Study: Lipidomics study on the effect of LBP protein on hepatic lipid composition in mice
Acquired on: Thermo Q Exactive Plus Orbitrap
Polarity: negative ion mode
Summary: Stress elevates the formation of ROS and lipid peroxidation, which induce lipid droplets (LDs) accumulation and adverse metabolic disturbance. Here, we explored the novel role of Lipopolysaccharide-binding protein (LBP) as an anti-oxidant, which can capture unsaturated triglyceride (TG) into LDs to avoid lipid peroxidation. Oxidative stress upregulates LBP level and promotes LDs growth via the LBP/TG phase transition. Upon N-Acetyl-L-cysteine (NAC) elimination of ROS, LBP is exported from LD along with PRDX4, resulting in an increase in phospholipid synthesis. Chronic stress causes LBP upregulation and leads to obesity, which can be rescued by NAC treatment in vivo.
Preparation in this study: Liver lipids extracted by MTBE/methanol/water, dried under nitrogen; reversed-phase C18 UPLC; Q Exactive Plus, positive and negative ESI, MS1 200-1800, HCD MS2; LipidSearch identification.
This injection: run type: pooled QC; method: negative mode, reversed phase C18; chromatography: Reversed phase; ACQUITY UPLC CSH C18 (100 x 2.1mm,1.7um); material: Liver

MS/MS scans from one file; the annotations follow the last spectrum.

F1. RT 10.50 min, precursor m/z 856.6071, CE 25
283.2641 33 C18H35O2-
303.2327 4 C20H31O2-
304.2364 5
305.2484 100 C20H33O2-
508.3406 7 C25H51NO7P-
796.5854 62 C45H83NO8P- loss of C2H4O2
F2. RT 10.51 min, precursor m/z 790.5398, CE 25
140.0108 6 C2H7NO4P-
196.0380 5 C5H11NO5P-
229.1955 6 C17H25-
255.2327 100 C16H31O2-
281.2485 33 C18H33O2-
283.2371 14
283.2697 53
327.2326 86 C22H31O2-
480.3093 16 C23H47NO7P-
492.3464 7
730.5760 97
790.5393 45 C45H77NO8P- (precursor)
F3. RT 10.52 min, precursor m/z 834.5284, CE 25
78.9579 8
152.9951 16 C3H6O5P-
259.2420 7 C19H31-
279.2322 5 C18H31O2-
283.2645 77 C18H35O2-
303.2327 100 C20H31O2-
327.2329 11 C22H31O2-
419.2571 26 C21H40O6P-
437.2677 11 C21H42O7P-
480.3088 10 C23H47NO7P-
747.4976 27 C43H72O8P- loss of C3H5NO2
766.5398 62
834.5292 10 C46H77NO10P- (precursor)
F4. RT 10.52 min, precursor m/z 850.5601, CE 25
229.1959 6 C17H25-
255.2325 59 C16H31O2-
279.2331 4 C18H31O2-
283.2407 38
301.2188 9
303.2325 24 C20H31O2-
304.2370 10
305.2406 4
327.2328 100 C22H31O2-
329.2473 7
480.3094 18 C23H47NO7P-
782.5589 15
790.5397 100 C45H77NO8P- loss of C2H4O2
F5. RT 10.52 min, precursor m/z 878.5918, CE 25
279.2328 28 C18H31O2-
283.2359 11
283.2690 59
301.2287 6
327.2330 91 C22H31O2-
329.2480 5 C22H33O2-
508.3397 18 C25H51NO7P-
742.5406 28
810.5285 4 C44H77NO10P- loss of C5H8
818.5718 100 C47H81NO8P- loss of C2H4O2
F6. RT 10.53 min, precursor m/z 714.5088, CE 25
255.2327 31 C16H31O2-
279.2328 100 C18H31O2-
452.2784 4 C21H43NO7P-
714.5084 25 C39H73NO8P- (precursor)
F7. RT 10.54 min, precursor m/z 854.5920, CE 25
259.2430 5 C19H31-
283.2640 39 C18H35O2-
303.2328 100 C20H31O2-
508.3405 11 C25H51NO7P-
794.5707 63 C45H81NO8P- loss of C2H4O2
F8. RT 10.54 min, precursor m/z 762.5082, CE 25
140.0111 9 C2H7NO4P-
196.0376 7 C5H11NO5P-
229.1953 6 C17H25-
255.2328 85 C16H31O2-
283.2429 44 C21H31-
285.2599 9
301.2319 4
327.2327 100 C22H31O2-
329.2484 38 C22H33O2-
450.2988 9 C22H45NO6P-
452.2779 17 C21H43NO7P-
762.5006 54 C43H73NO8P- (precursor)
F9. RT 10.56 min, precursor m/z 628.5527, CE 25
283.2644 15 C18H35O2-
301.2287 5
326.3065 12 C20H40NO2-
582.5464 100 C36H72NO4- loss of CH2O2
F10. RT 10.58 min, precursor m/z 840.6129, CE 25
259.2428 6 C19H31-
303.2328 100 C20H31O2-
494.3624 15 C25H53NO6P-
780.5920 73 C45H83NO7P- loss of C2H4O2
F11. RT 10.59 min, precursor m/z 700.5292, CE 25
255.2327 84 C16H31O2-
281.2484 100 C18H33O2-
436.2834 9 C21H43NO6P-
462.2980 7 C23H45NO6P-
700.5295 52 C39H75NO7P- (precursor)
F12. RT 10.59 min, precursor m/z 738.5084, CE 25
255.2331 36 C16H31O2-
259.2431 5 C19H31-
279.2334 4 C18H31O2-
301.2043 7
303.2328 100 C20H31O2-
305.2482 44 C20H33O2-
450.2993 6 C22H45NO6P-
452.2776 10 C21H43NO7P-
738.5122 40 C41H73NO8P- (precursor)
F13. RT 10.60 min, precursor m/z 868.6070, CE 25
78.9583 4 O3P-
141.9596 7
283.2648 11 C18H35O2-
297.2802 38 C19H37O2-
303.2328 100 C20H31O2-
305.2476 6 C20H33O2-
522.3578 11
546.2279 4
808.4326 21
808.5904 66
850.4576 6
F14. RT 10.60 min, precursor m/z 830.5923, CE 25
279.2328 100 C18H31O2-
281.2485 6 C18H33O2-
283.2640 33 C18H35O2-
508.3408 6 C25H51NO7P-
770.5701 65 C43H81NO8P- loss of C2H4O2
F15. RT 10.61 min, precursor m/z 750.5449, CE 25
259.2427 7 C19H31-
303.2326 100 C20H31O2-
331.2641 21 C22H35O2-
446.3028 5 C23H45NO5P-
464.3144 16 C23H47NO6P-
750.5446 34 C43H77NO7P- (precursor)
F16. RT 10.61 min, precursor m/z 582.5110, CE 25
110.9444 9
208.8169 7
280.2648 17 C18H34NO-
301.2247 45
326.3064 11 C20H40NO2-
363.0891 7
389.2489 8
396.9402 7
536.5042 100 C34H66NO3- loss of CH2O2
F17. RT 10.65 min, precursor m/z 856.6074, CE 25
283.2642 33 C18H35O2-
305.2484 100 C20H33O2-
508.3409 8 C25H51NO7P-
796.5862 57 C45H83NO8P- loss of C2H4O2
F18. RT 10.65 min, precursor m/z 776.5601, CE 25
259.2428 4 C19H31-
283.2426 5 C21H31-
285.2585 7 C21H33-
303.2328 53 C20H31O2-
327.2327 11 C22H31O2-
329.2485 100 C22H33O2-
331.2639 11 C22H35O2-
357.2795 16 C24H37O2-
446.3037 5 C23H45NO5P-
464.3147 14 C23H47NO6P-
490.3307 8 C25H49NO6P-
776.5603 63 C45H79NO7P- (precursor)
F19. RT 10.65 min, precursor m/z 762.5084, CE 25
140.0114 5 C2H7NO4P-
196.0374 5 C5H11NO5P-
229.1959 5 C17H25-
255.2330 80 C16H31O2-
283.2429 40 C21H31-
327.2328 100 C22H31O2-
329.2497 6
452.2780 18 C21H43NO7P-
762.5085 53 C43H73NO8P- (precursor)
F20. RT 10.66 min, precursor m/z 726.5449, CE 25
279.2333 6 C18H31O2-
281.2485 100 C18H33O2-
462.2988 8 C23H45NO6P-
726.5443 28 C41H77NO7P- (precursor)

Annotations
F1 (856.6071): [M+HCOO]- of PC 18:0_20:3, C46H86NO8P (rule-based lipid annotation).
F2 (790.5398): Likely formula C45H78NO8P ([M-H]-, ion C45H77NO8P-). Likely class: Glycerophospholipids.
F3 (834.5284): phosphatidylserine; PS 18:0_22:6; C46H78NO10P; [M-H]-.
F4 (850.5601): PC 16:0_22:6, C46H80NO8P, [M+HCOO]-; phosphatidylcholine by its class-specific fragments.
F5 (878.5918): Likely formula C48H84NO8P ([M+HCOO]-, ion C49H85NO10P-). Likely class: Glycerophospholipids.
F6 (714.5088): Lipid: PE 16:0_18:2 (C39H74NO8P, [M-H]-). Chain lengths come from the fragments; sn-positions and double-bond positions are open.
F7 (854.5920): Head-group and chain ions give phosphatidylcholine: PC 18:0_20:4, C46H84NO8P, [M+HCOO]-.
F8 (762.5082): phosphatidylethanolamine; PE 16:0_22:6; C43H74NO8P; [M-H]-.
F9 (628.5527): The ion is C37H74NO6-.
F10 (840.6129): Likely formula C46H86NO7P ([M+HCOO]-, ion C47H87NO9P-).
F11 (700.5292): Likely formula C39H76NO7P ([M-H]-, ion C39H75NO7P-).
F12 (738.5084): [M-H]- of PE 16:0_20:4, C41H74NO8P (rule-based lipid annotation).
F13 (868.6070): phosphatidylcholine; PC 19:0_20:4; C47H86NO8P; [M+HCOO]-. Double-bond positions are not determined.
F14 (830.5923): PC 18:0_18:2, C44H84NO8P, [M+HCOO]-; phosphatidylcholine by its class-specific fragments.
F15 (750.5449): The ion is C43H77NO7P-. Likely class: Glycerophospholipids.
F16 (582.5110): The ion is C35H68NO5-.
F17 (856.6074): phosphatidylcholine; PC 18:0_20:3; C46H86NO8P; [M+HCOO]-. Chain lengths come from the fragments; sn-positions and double-bond positions are open.
F18 (776.5601): Likely formula C45H80NO7P ([M-H]-, ion C45H79NO7P-).
F19 (762.5084): phosphatidylethanolamine; PE 16:0_22:6; C43H74NO8P; [M-H]-.
F20 (726.5449): [M-H]- of PE O-36:3, C41H78NO7P.
